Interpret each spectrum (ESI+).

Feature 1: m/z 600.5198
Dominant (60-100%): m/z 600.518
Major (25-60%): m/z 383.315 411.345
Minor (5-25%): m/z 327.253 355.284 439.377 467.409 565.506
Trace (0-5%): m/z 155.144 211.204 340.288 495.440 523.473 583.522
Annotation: Composition C35H70NO6+; not identified further. Estimated probability 1.00. Retention time: 461 s.
Assigned peaks: 600.518 C35H70NO6+ (precursor); 523.473 C33H63O4+ (C2H7NO2 lost); 495.440 C31H59O4+; 467.409 C29H55O4+; 439.377 C27H51O4+; 383.315 C23H43O4+; 355.284 C21H39O4+; 327.253 C19H35O4+; 155.144 C10H19O+

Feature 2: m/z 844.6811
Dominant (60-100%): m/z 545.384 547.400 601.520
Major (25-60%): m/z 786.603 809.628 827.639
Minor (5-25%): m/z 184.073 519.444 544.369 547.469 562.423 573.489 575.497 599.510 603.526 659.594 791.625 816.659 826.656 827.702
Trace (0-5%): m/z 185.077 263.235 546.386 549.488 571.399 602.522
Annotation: No annotation. Retention time: 463 s.

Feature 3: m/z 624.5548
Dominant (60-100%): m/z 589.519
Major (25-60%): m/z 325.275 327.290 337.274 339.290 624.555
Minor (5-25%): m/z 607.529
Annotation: Fragments are those of a diacylglycerol. Mass fits DG 35:2, C38H70O5, as [M+NH4]+. Retention time: 464 s.
Assigned peaks: 624.555 C38H74NO5+ (precursor); 607.529 C38H71O5+ (NH3 lost); 589.519 C38H69O4+ (H2O + NH3 lost); 339.290 C21H39O3+; 337.274 C21H37O3+; 327.290 C20H39O3+; 325.275 C20H37O3+

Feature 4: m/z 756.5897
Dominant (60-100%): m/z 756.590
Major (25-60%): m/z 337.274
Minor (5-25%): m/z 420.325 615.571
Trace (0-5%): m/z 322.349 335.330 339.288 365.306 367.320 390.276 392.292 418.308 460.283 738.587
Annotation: Likely formula C43H82NO7P ([M+H]+, ion C43H83NO7P+). Estimated probability 0.97. Retention time: 465 s.
Assigned peaks: 756.590 C43H83NO7P+ (precursor); 615.571 C41H75O3+; 460.283 C23H43NO6P+; 420.325 C22H47NO4P+; 418.308 C22H45NO4P+; 392.292 C20H43NO4P+; 390.276 C20H41NO4P+; 367.320 C23H43O3+; 365.306 C23H41O3+; 339.288 C21H39O3+; 337.274 C21H37O3+; 335.330 C23H43O+; 322.349 C22H44N+

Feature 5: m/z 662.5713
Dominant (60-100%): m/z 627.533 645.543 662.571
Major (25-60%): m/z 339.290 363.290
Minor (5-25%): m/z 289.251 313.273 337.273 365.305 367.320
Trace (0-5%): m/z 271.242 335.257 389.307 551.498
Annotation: DG 18:1_20:3, C41H72O5, [M+NH4]+; diacylglycerol by its class-specific fragments. Retention time: 466 s.
Assigned peaks: 662.571 C41H76NO5+ (precursor); 645.543 C41H73O5+ (NH3 lost); 627.533 C41H71O4+ (H2O + NH3 lost); 389.307 C25H41O3+; 367.320 C23H43O3+; 365.305 C23H41O3+; 363.290 C23H39O3+; 339.290 C21H39O3+; 337.273 C21H37O3+; 335.257 C21H35O3+; 313.273 C19H37O3+; 289.251 C20H33O+; 271.242 C20H31+

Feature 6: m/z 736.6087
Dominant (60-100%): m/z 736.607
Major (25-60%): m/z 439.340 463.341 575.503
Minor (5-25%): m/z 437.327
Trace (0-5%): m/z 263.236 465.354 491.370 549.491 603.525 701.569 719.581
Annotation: Ion formula probably C44H82NO7+. Estimated probability 0.61. Retention time: 467 s.
Assigned peaks: 736.607 C44H82NO7+ (precursor); 719.581 C44H79O7+ (NH3 lost); 701.569 C44H77O6+ (H2O + NH3 lost); 575.503 C37H67O4+; 549.491 C35H65O4+; 463.341 C28H47O5+; 439.340 C26H47O5+; 437.327 C26H45O5+
Structure candidates for C44H78O7 [M+NH4]+, most likely first: 15% CCC=CCCCCOC(CCCCC(=O)OCC(CO)COC(=O)CCCCCCCC=CCC=CCCCCC)OCCCCC=CCC; 13% CCCCCC=CCC=CCCCCCCCC(=O)OCC(CO)COC(=O)CCC(OCCC=CCCCCC)OCCC=CCCCCC; 72% not listed

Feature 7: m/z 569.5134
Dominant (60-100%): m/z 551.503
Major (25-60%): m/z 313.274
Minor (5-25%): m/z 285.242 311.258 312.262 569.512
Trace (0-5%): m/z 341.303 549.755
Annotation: Ion formula probably C35H69O5+. Retention time: 469 s.
Assigned peaks: 569.512 C35H69O5+ (precursor); 551.503 C35H67O4+ (H2O lost); 313.274 C19H37O3+; 311.258 C19H35O3+; 285.242 C17H33O3+

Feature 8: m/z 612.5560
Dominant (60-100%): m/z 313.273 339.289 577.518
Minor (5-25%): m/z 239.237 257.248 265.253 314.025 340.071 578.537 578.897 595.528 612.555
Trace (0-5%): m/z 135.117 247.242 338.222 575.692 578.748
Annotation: DG 16:0_18:1, C37H70O5, [M+NH4]+; diacylglycerol by its class-specific fragments. Retention time: 472 s.
Assigned peaks: 612.555 C37H74NO5+ (precursor); 595.528 C37H71O5+ (NH3 lost); 577.518 C37H69O4+ (H2O + NH3 lost); 339.289 C21H39O3+; 313.273 C19H37O3+; 265.253 C18H33O+; 257.248 C16H33O2+; 247.242 C18H31+; 239.237 C16H31O+

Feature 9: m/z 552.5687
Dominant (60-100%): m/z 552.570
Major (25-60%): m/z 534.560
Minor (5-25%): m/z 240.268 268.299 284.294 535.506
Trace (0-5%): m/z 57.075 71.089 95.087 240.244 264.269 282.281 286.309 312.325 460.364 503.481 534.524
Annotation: Likely formula C36H73NO2 ([M+H]+, ion C36H74NO2+). Estimated probability 0.94. Retention time: 477 s.
Assigned peaks: 552.570 C36H74NO2+ (precursor); 534.560 C36H72NO+ (H2O lost); 312.325 C20H42NO+; 286.309 C18H40NO+; 284.294 C18H38NO+; 282.281 C18H36NO+; 268.299 C18H38N+; 264.269 C18H34N+; 240.268 C16H34N+
Structure candidates for C36H73NO2 [M+H]+, most likely first: 30% N-[(2S,3R)-3-hydroxyoctadecan-2-yl]octadecanamide, CCCCCCCCCCCCCCCCCC(=O)NC(C)C(O)CCCCCCCCCCCCCCC; 4% N-(12-hydroxyoctadecyl)octadecanamide, CCCCCCCCCCCCCCCCCC(=O)NCCCCCCCCCCCC(O)CCCCCC; 66% not listed

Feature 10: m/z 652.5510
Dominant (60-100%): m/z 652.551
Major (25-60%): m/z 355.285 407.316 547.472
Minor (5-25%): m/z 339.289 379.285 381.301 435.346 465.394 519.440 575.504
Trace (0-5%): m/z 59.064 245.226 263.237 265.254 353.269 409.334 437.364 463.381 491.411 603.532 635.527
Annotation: Level 3: TG 36:2 | C39H70O6 | [M+NH4]+. Only the total of carbons and double bonds is known. Retention time: 477 s.
Assigned peaks: 652.551 C39H74NO6+ (precursor); 635.527 C39H71O6+ (NH3 lost); 575.504 C37H67O4+ (C2H7NO2 lost); 547.472 C35H63O4+; 519.440 C33H59O4+; 491.411 C31H55O4+; 465.394 C29H53O4+; 463.381 C29H51O4+; 437.364 C27H49O4+; 435.346 C27H47O4+; 409.334 C25H45O4+; 407.316 C25H43O4+; 381.301 C23H41O4+; 379.285 C23H39O4+; 355.285 C21H39O4+; 353.269 C21H37O4+; 339.289 C21H39O3+; 263.237 C18H31O+

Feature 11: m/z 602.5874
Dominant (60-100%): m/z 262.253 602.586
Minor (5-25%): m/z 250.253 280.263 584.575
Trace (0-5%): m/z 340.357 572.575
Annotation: Composition C40H76NO2+; not identified further. Estimated probability 1.00. Retention time: 482 s.
Assigned peaks: 602.586 C40H76NO2+ (precursor); 584.575 C40H74NO+ (H2O lost); 572.575 C39H74NO+ (CH2O lost); 280.263 C18H34NO+; 262.253 C18H32N+; 250.253 C17H32N+

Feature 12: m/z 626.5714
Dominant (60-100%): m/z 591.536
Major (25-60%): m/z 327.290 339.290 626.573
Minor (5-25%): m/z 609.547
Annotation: diacylglycerol; DG 17:0_18:1; C38H72O5; [M+NH4]+. Double-bond positions are not determined. Retention time: 484 s.
Assigned peaks: 626.573 C38H76NO5+ (precursor); 609.547 C38H73O5+ (NH3 lost); 591.536 C38H71O4+ (H2O + NH3 lost); 339.290 C21H39O3+; 327.290 C20H39O3+

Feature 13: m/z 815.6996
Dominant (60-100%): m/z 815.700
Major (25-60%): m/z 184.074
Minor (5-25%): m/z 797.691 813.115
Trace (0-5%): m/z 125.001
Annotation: Level 3: SM 42:1;O2 | C47H95N2O6P | [M+H]+. Retention time: 485 s.
Assigned peaks: 815.700 C47H96N2O6P+ (precursor); 797.691 C47H94N2O5P+ (H2O lost); 184.074 C5H15NO4P+; 125.001 C2H6O4P+

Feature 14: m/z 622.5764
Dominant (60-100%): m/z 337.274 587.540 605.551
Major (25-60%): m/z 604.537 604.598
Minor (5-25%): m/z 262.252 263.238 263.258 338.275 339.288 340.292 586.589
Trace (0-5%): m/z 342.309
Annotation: Likely formula C39H72O4 ([M+NH4]+, ion C39H76NO4+). Estimated probability 0.98. Retention time: 486 s.
Assigned peaks: 605.551 C39H73O4+ (NH3 lost); 587.540 C39H71O3+ (H2O + NH3 lost); 339.288 C21H39O3+; 337.274 C21H37O3+; 263.238 C18H31O+; 262.252 C18H32N+

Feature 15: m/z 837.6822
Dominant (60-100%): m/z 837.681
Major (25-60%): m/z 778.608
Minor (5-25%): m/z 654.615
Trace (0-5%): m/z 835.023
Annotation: Lipid SM 42:1;O2 (C47H95N2O6P, [M+Na]+); chains and positions are not fixed. Estimated probability 0.94. Retention time: 487 s.
Assigned peaks: 837.681 C47H95N2NaO6P+ (precursor); 778.608 C44H86NNaO6P+ (C3H9N lost); 654.615 C42H81NNaO2+

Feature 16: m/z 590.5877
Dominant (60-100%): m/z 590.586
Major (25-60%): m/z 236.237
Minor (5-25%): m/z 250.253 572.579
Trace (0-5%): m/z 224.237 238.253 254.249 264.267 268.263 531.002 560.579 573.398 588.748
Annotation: Composition C39H76NO2+; not identified further. Class: Sphingolipids. Estimated probability 0.99. Retention time: 492 s.
Assigned peaks: 590.586 C39H76NO2+ (precursor); 572.579 C39H74NO+ (H2O lost); 560.579 C38H74NO+ (CH2O lost); 268.263 C17H34NO+; 264.267 C18H34N+; 254.249 C16H32NO+; 250.253 C17H32N+; 238.253 C16H32N+; 236.237 C16H30N+; 224.237 C15H30N+

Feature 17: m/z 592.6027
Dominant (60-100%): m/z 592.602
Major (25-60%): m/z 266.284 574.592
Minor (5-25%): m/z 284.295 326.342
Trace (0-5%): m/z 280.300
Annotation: Composition C39H78NO2+; not identified further. Class: Sphingolipids. Estimated probability 1.00. Retention time: 494 s.
Assigned peaks: 592.602 C39H78NO2+ (precursor); 574.592 C39H76NO+ (H2O lost); 326.342 C21H44NO+; 284.295 C18H38NO+; 280.300 C19H38N+; 266.284 C18H36N+

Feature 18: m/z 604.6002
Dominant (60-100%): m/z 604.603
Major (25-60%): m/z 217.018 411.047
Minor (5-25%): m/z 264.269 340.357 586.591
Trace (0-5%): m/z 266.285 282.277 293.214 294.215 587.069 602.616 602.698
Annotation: Fragments are those of a ceramide. Mass fits Cer 18:1;O2/22:0, C40H79NO3, as [M+H-H2O]+. Double-bond positions are not determined. Retention time: 495 s.
Assigned peaks: 604.603 C40H78NO2+ (precursor); 586.591 C40H76NO+ (H2O lost); 340.357 C22H46NO+; 266.285 C18H36N+; 264.269 C18H34N+

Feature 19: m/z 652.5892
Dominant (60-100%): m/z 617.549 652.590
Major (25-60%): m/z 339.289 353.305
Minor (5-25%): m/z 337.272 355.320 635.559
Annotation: Lipid: DG 37:2 (C40H74O5, [M+NH4]+). Retention time: 495 s.
Assigned peaks: 652.590 C40H78NO5+ (precursor); 635.559 C40H75O5+ (NH3 lost); 617.549 C40H73O4+ (H2O + NH3 lost); 355.320 C22H43O3+; 353.305 C22H41O3+; 339.289 C21H39O3+

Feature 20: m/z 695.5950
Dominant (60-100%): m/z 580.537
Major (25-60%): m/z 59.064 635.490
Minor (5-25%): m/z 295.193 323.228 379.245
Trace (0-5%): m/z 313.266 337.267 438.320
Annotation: No confident match or formula. Retention time: 495 s.

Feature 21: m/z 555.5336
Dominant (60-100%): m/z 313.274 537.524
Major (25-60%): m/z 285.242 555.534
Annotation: Composition C35H71O4+; not identified further. Estimated probability 1.00. Retention time: 497 s.
Assigned peaks: 555.534 C35H71O4+ (precursor); 537.524 C35H69O3+ (H2O lost); 313.274 C19H37O3+; 285.242 C17H33O3+

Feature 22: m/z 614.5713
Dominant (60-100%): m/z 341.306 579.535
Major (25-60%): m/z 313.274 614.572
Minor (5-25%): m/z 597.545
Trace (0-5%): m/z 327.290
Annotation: Head-group and chain ions give diacylglycerol: DG 16:0_18:0, C37H72O5, [M+NH4]+. Branching and the place of the chain on the backbone are not determined. Retention time: 498 s.
Assigned peaks: 614.572 C37H76NO5+ (precursor); 597.545 C37H73O5+ (NH3 lost); 579.535 C37H71O4+ (H2O + NH3 lost); 341.306 C21H41O3+; 313.274 C19H37O3+

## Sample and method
Organism: Homo sapiens
Material: white subcutaneous adipose tissue
Method: QTOF positive mode
Dataset: Metabolomics Workbench ST000662 - GNPS - Lipidomics of hormone-sensitive lipase variants
Repository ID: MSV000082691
